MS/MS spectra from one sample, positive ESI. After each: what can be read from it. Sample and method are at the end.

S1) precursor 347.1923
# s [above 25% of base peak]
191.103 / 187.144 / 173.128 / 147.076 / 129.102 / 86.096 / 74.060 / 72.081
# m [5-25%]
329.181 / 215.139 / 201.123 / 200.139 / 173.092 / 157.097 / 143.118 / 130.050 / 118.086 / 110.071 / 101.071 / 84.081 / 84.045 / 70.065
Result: C14H27N4O6+; most likely C14H26N4O6 as [M+H]+. No structure assigned. (p = 0.99). Retention time: 0.4 min.
Structure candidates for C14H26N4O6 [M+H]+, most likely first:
CC(NC(=O)C(NC(=O)CN)C(C)C)C(=O)NC(C(=O)O)C(C)O (in silico), p=0.06
CC(NC(=O)C(NC(=O)C(NC(=O)CN)C(C)C)C(C)O)C(=O)O (in silico), p=0.05
not listed, p=0.89
Assigned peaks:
70.065 = C4H8N+
72.081 = C4H10N+
74.060 = C3H8NO+
84.045 = C4H6NO+
84.081 = C5H10N+
86.096 = C5H12N+
101.071 = C4H9N2O+
110.071 = C5H8N3+
118.086 = C5H12NO2+
129.102 = C6H13N2O+
130.050 = C5H8NO3+
143.118 = C7H15N2O+
147.076 = C5H11N2O3+
157.097 = C7H13N2O2+
173.092 = C7H13N2O3+
173.128 = C8H17N2O2+
187.144 = C9H19N2O2+
191.103 = C7H15N2O4+
200.139 = C9H18N3O2+
201.123 = C9H17N2O3+
215.139 = C10H19N2O3+
329.181 = C14H25N4O5+ (loss of H2O)

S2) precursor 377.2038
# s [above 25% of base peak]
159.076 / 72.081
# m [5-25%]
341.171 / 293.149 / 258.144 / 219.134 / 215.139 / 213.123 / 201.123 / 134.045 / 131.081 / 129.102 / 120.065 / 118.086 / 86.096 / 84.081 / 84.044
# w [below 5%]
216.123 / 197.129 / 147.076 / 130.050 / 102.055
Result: C15H29N4O7+; most likely C15H28N4O7 as [M+H]+. No structure assigned. (p = 0.94). Retention time: 0.4 min.
Structure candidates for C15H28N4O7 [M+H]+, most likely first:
CC(NC(=O)C(N)CO)C(=O)NC(C(=O)NC(C(=O)O)C(C)O)C(C)C (in silico), p=0.15
not listed, p=0.85
Assigned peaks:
72.081 = C4H10N+
84.044 = C4H6NO+
84.081 = C5H10N+
86.096 = C5H12N+
118.086 = C5H12NO2+
120.065 = C4H10NO3+
129.102 = C6H13N2O+
130.050 = C5H8NO3+
131.081 = C5H11N2O2+
134.045 = C4H8NO4+
147.076 = C5H11N2O3+
159.076 = C6H11N2O3+
197.129 = C10H17N2O2+
201.123 = C9H17N2O3+
213.123 = C10H17N2O3+
215.139 = C10H19N2O3+
219.134 = C9H19N2O4+
258.144 = C11H20N3O4+

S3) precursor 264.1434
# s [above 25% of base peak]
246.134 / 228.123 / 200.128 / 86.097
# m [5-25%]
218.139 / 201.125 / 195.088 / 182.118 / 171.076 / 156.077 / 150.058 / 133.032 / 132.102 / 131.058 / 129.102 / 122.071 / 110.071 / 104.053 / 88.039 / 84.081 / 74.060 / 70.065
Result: C11H22NO6+; most likely C11H21NO6 as [M+H]+. No structure assigned. Likely class: Carboxylic acids and derivatives. (p = 0.95). Retention time: 0.4 min.
Structure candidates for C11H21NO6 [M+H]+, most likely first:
CC(C)CC(NCC(=O)C(O)C(O)CO)C(=O)O, p=0.42
CC(C)CC(NCC1(O)OCC(O)C1O)C(=O)O (in silico), p=0.06
CCC(C)C(NCC(=O)C(O)C(O)CO)C(=O)O, p=0.04
not listed, p=0.48
Assigned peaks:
70.065 = C4H8N+
74.060 = C3H8NO+
84.081 = C5H10N+
86.097 = C5H12N+
88.039 = C3H6NO2+
132.102 = C6H14NO2+
182.118 = C10H16NO2+ (loss of CH6O4)
200.128 = C10H18NO3+ (loss of CH2O2 + H2O)
218.139 = C10H20NO4+ (loss of CH2O2)
228.123 = C11H18NO4+ (loss of 2 H2O)
246.134 = C11H20NO5+ (loss of H2O)

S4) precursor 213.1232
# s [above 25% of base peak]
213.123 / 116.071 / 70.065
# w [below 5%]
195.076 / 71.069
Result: Ion formula C10H17N2O3+; adduct and structure open. May be an in-source fragment. (p = 1.00). Retention time: 0.4 min.
Assigned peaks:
70.065 = C4H8N+
116.071 = C5H10NO2+ (loss of C5H7NO)
213.123 = precursor

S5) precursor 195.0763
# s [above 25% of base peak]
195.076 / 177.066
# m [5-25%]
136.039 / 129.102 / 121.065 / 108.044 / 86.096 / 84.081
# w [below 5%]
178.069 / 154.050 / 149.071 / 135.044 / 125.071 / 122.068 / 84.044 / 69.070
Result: C9H11N2O3+; most likely C9H10N2O3 as [M+H]+. No structure assigned. (p = 0.78). Retention time: 0.4 min.
Structure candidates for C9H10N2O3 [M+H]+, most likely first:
5-acetamido-2-aminobenzoic acid, CC(=O)Nc1ccc(N)c(C(=O)O)c1, p=0.06
N-(4-imino-5-methyl-3,6-dioxocyclohexen-1-yl)acetamide, CC(=O)NC1=CC(=O)C(=N)C(C)C1=O, p=0.04
not listed, p=0.90
Assigned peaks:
108.044 = C6H6NO+ (loss of C3H5NO2)
121.065 = C8H9O+ (loss of CH2N2O2)
136.039 = C7H6NO2+ (loss of C2H5NO)
154.050 = C7H8NO3+ (loss of C2H3N)
177.066 = C9H9N2O2+ (loss of H2O)
195.076 = precursor

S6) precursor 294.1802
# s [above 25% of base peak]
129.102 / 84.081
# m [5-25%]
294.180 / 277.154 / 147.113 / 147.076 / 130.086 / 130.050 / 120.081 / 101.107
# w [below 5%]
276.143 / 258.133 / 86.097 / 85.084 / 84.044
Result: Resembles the [M+H]+ spectrum of a known compound (NCCCCC(NC(=O)Cc1ccccc1)C(=O)O, m/z 265.1547); the precursor differs by +CH3N. Formula C15H23N3O3, [M+H]+. The formula is firmer than the structure. Retention time: 0.4 min.
Assigned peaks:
84.081 = C5H10N+
101.107 = C5H13N2+
120.081 = C8H10N+
129.102 = C6H13N2O+
130.086 = C6H12NO2+
147.113 = C6H15N2O2+
277.154 = C15H21N2O3+ (loss of NH3)
294.180 = precursor

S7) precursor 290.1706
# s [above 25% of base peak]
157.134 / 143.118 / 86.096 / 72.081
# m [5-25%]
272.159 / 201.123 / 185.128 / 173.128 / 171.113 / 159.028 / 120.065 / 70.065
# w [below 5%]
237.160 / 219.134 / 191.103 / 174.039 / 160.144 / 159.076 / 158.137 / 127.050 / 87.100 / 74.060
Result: C12H24N3O5+; most likely C12H23N3O5 as [M+H]+. No structure assigned. (p = 0.97). Retention time: 0.4 min.
Structure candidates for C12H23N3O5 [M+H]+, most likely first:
Leu-Ala-Ser, CC(C)CC(N)C(=O)NC(C)C(=O)NC(CO)C(=O)O, p=0.15
not listed, p=0.85
Assigned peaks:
70.065 = C4H8N+
72.081 = C4H10N+
74.060 = C3H8NO+
86.096 = C5H12N+
120.065 = C4H10NO3+
143.118 = C7H15N2O+
157.134 = C8H17N2O+
171.113 = C8H15N2O2+
173.128 = C8H17N2O2+
185.128 = C9H17N2O2+
201.123 = C9H17N2O3+ (loss of C3H7NO2)

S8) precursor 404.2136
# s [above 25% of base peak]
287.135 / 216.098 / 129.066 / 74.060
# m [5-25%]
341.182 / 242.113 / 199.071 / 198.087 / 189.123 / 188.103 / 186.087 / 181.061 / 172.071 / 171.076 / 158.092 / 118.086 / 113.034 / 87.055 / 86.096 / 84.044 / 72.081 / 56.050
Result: C16H30N5O7+; most likely C16H29N5O7 as [M+H]+. No structure assigned. (p = 0.99). Retention time: 0.4 min.
Structure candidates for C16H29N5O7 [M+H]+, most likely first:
CC(NC(=O)C(CC(N)=O)NC(=O)C(N)C(C)O)C(=O)NC(C(=O)O)C(C)C (in silico), p=0.20
not listed, p=0.80
Assigned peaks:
56.050 = C3H6N+
72.081 = C4H10N+
74.060 = C3H8NO+
84.044 = C4H6NO+
86.096 = C5H12N+
87.055 = C3H7N2O+
113.034 = C4H5N2O2+
118.086 = C5H12NO2+
129.066 = C5H9N2O2+
158.092 = C6H12N3O2+
171.076 = C7H11N2O3+
172.071 = C6H10N3O3+
181.061 = C8H9N2O3+
186.087 = C7H12N3O3+
188.103 = C7H14N3O3+
189.123 = C8H17N2O3+
198.087 = C8H12N3O3+
199.071 = C8H11N2O4+
216.098 = C8H14N3O4+
242.113 = C10H16N3O4+
287.135 = C11H19N4O5+
341.182 = C15H25N4O5+ (loss of CH5NO2)

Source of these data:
Sample origin: Homo sapiens
Mass spectrometer: Q Exactive
Preparation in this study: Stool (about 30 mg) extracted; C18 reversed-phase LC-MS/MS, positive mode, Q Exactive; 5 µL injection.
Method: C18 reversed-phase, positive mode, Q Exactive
Clinical group: inflammatory bowel disease
Material: feces
Data set: SEED - Hyperbaric
